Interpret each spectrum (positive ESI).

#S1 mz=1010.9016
abundant, 20-100%	1010.9025 [C65H120NO6+ (precursor)], 713.6391
less abundant, 5-20%	599.4994, 993.8781
low abundance, 0-5%	711.6236, 687.6212, 715.6575 [C47H87O4+], 689.6416 [C45H85O4+], 627.5288, 664.6280
Result: Level 4: C65H120NO6+. tR 11.2 min.

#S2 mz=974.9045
abundant, 20-100%	974.9032 [C62H120NO6+ (precursor)], 675.6240
less abundant, 5-20%	603.5317 [C39H71O4+], 677.6395, 701.6384, 575.4989, 673.6074
low abundance, 0-5%	687.6218 [C44H81NO4+•], 589.5168 [C38H69O4+], 591.5295, 715.6562 [C47H87O4+], 689.6354, 563.4998, 577.5181 [C37H69O4+]
Result: Precursor ion composition C62H120NO6+; no structure assigned. tR 11.5 min.

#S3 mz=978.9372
abundant, 20-100%	978.9342 [C62H124NO6+ (precursor)], 705.6702
less abundant, 5-20%	677.6379, 579.5316 [C37H71O4+], 691.6566 [C45H87O4+], 565.5167 [C36H69O4+]
low abundance, 0-5%	593.5507 [C38H73O4+], 607.5586, 719.6891 [C47H91O4+], 649.6094 [C42H81O4+], 663.6242, 551.4969, 943.7936, 621.5731
Result: Level 4: C62H124NO6+. tR 12.1 min.

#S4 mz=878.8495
abundant, 20-100%	579.5678 [C38H75O3+], 878.8389, 577.5505, 605.5649
less abundant, 5-20%	861.8245 [C56H109O5+], 591.5696 [C39H75O3+], 619.5928
low abundance, 0-5%	551.5219
Result: Ion C56H112NO5+, likely [M+NH4]+ of C56H108O5; structure open. Class: Glycerolipids. tR 11.3 min.

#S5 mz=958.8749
abundant, 20-100%	958.8708 [C61H116NO6+ (precursor)], 661.6076
less abundant, 5-20%	659.5917, 601.5151, 685.6069, 575.4987, 941.8450
low abundance, 0-5%	603.5292, 657.5739 [C42H75NO4+•], 573.4827, 687.6227, 631.5618, 629.5465, 663.6237
Result: Level 4: C61H116NO6+. tR 11.2 min.

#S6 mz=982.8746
abundant, 20-100%	982.8715 [C63H116NO6+ (precursor)]
less abundant, 5-20%	685.6080, 599.4970, 965.8458, 687.6232
low abundance, 0-5%	661.6058 [C42H79NO4+•], 597.4847 [C39H65O4+], 683.5944 [C45H79O4+], 709.6064, 947.8503 [C63H111O5+], 979.6907, 659.5990, 636.6007, 689.6384
Result: Formula only (level 4): ion C63H116NO6+; adduct uncertain. tR 11.0 min.

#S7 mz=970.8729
abundant, 20-100%	970.8735 [C62H116NO6+ (precursor)]
less abundant, 5-20%	673.6082, 599.4982, 953.8485 [C62H113O6+]
low abundance, 0-5%	370.3537, 649.6124 [C42H81O4+], 953.7953, 369.3495 [C27H45+], 675.6238, 671.5932, 371.3552, 937.8221, 713.6372, 585.4436
Result: Level 3: TG 59:4 | C62H112O6 | [M+NH4]+. tR 11.1 min.

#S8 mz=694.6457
abundant, 20-100%	397.3818 [C29H49+], 694.6436 [C47H84NO2+ (precursor)], 369.3501 [C27H45+]
less abundant, 5-20%	579.5322
Result: The ion is C47H84NO2+. Class: Steroids and steroid derivatives. tR 11.0 min.

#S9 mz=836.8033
abundant, 20-100%	563.5371 [C37H71O3+], 537.5211 [C35H69O3+], 836.7972, 819.7776, 577.5162
less abundant, 5-20%	565.5547 [C37H73O3+], 535.5067
low abundance, 0-5%	551.5092
Result: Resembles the [M+NH4]+ spectrum of TG 51:1 (m/z 864.8015); the precursor differs by -CO. Likely C53H102O5, observed as [M+NH4]+. Treat the relationship as a lead only. tR 11.0 min.

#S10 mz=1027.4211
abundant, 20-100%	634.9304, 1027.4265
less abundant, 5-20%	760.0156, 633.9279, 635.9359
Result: No confident match or formula. tR 11.2 min.

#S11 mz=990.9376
abundant, 20-100%	990.9341 [C63H124NO6+ (precursor)], 691.6536
less abundant, 5-20%	717.6688 [C46H87NO4+•], 689.6395, 577.5152, 605.5453
low abundance, 0-5%	663.6218, 579.5295, 661.6078, 607.5588, 633.5785 [C41H77O4+], 551.4969, 973.9065
Result: Precursor ion composition C63H124NO6+; no structure assigned. tR 11.9 min.

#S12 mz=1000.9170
abundant, 20-100%	1000.9222 [C64H122NO6+ (precursor)], 703.6553
less abundant, 5-20%	701.6400, 601.5140
low abundance, 0-5%	690.6429 [C44H84NO4+], 983.9019 [C64H119O6+], 664.6265 [C42H82NO4+], 689.6390, 663.6370, 615.5341 [C40H71O4+], 577.5262, 578.5138 [C36H68NO4+], 727.6473, 715.6547
Result: The ion is best explained as C64H122NO6+. tR 11.6 min.

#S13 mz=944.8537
abundant, 20-100%	944.8565 [C60H114NO6+ (precursor)]
less abundant, 5-20%	647.5923, 645.5775, 601.5165 [C39H69O4+]
low abundance, 0-5%	671.5922, 573.4850 [C37H65O4+], 927.8279, 649.6065, 561.4855 [C36H65O4+], 687.6274 [C45H83O4+], 673.6096 [C44H81O4+], 575.5020 [C37H67O4+], 685.6094 [C45H81O4+], 617.5494 [C40H73O4+]
Result: Precursor ion composition C60H114NO6+; no structure assigned. tR 11.1 min.

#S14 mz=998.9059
abundant, 20-100%	998.9013 [C64H120NO6+ (precursor)], 701.6368 [C45H83NO4+•]
less abundant, 5-20%	599.5020 [C39H67O4+], 981.8800 [C64H117O6+]
low abundance, 0-5%	699.6173 [C45H81NO4+•], 965.8301, 703.6514, 963.9047, 613.4971, 687.6298 [C45H83O4+], 675.6143, 649.6176, 627.5227, 439.4129 [C28H55O3+]
Result: Level 4: C64H120NO6+. tR 11.3 min.

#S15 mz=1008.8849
abundant, 20-100%	1008.8876 [C65H118NO6+ (precursor)]
less abundant, 5-20%	687.6245, 689.6421 [C45H85O4+], 991.8613
low abundance, 0-5%	597.4868 [C39H65O4+], 735.6235, 661.6061 [C42H79NO4+•], 711.6273 [C47H83O4+], 625.5181 [C41H69O4+], 623.4989, 369.3506 [C27H45+], 707.5928, 285.2197 [C20H29O+], 973.8765
Result: Precursor ion composition C65H118NO6+; no structure assigned. tR 11.1 min.

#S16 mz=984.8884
abundant, 20-100%	984.8904 [C63H118NO6+ (precursor)], 687.6252 [C45H83O4+]
less abundant, 5-20%	599.5002 [C39H67O4+], 967.8629, 685.6064 [C44H79NO4+•], 689.6346 [C44H83NO4+•]
low abundance, 0-5%	601.5167 [C39H69O4+], 711.6310 [C47H83O4+], 573.4853 [C37H65O4+]
Result: The ion is C63H118NO6+. Class: Glycerolipids. tR 11.2 min.

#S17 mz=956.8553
abundant, 20-100%	956.8572 [C61H114NO6+ (precursor)], 659.5933
less abundant, 5-20%	599.4996, 939.8290, 657.5778 [C43H77O4+], 661.6101 [C43H81O4+]
low abundance, 0-5%	601.5157 [C39H69O4+], 573.4844 [C37H65O4+], 683.5937 [C45H79O4+], 629.5482 [C41H73O4+], 655.5595, 685.6094 [C45H81O4+], 921.8209, 633.5792 [C41H77O4+]
Result: Level 4: C61H114NO6+. tR 11.0 min.

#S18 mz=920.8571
abundant, 20-100%	920.8565 [C58H114NO6+ (precursor)], 621.5776, 647.5946 [C42H79O4+]
less abundant, 5-20%	577.5178 [C37H69O4+], 619.5634 [C40H75O4+], 649.6146 [C42H81O4+], 661.6053 [C42H79NO4+•]
low abundance, 0-5%	549.4826, 605.5502 [C39H73O4+], 633.5748 [C40H75NO4+•], 563.5054 [C36H67O4+], 591.5303, 537.4823, 675.6221 [C43H81NO4+•]
Result: Formula only (level 4): ion C58H114NO6+; adduct uncertain. tR 11.2 min.

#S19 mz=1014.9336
abundant, 20-100%	1014.9331 [C65H124NO6+ (precursor)]
less abundant, 5-20%	717.6685 [C46H87NO4+•], 715.6544, 603.5295, 713.6370 [C46H83NO4+•]
low abundance, 0-5%	601.5128, 687.6210 [C44H81NO4+•], 629.5434 [C40H71NO4+•], 997.9059, 741.6683 [C48H87NO4+•], 575.5007 [C37H67O4+], 631.5593 [C40H73NO4+•], 685.6050, 659.5936 [C43H79O4+]
Result: The ion is best explained as C65H124NO6+. tR 11.6 min.

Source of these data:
Species: Rattus norvegicus
Feeding state: Fed
Treatment: ad libitum feeding
Method: reversed phase LC-QTOF
Material: plasma
Genotype: high capacity runner
Time: 52 weeks of diet
Project: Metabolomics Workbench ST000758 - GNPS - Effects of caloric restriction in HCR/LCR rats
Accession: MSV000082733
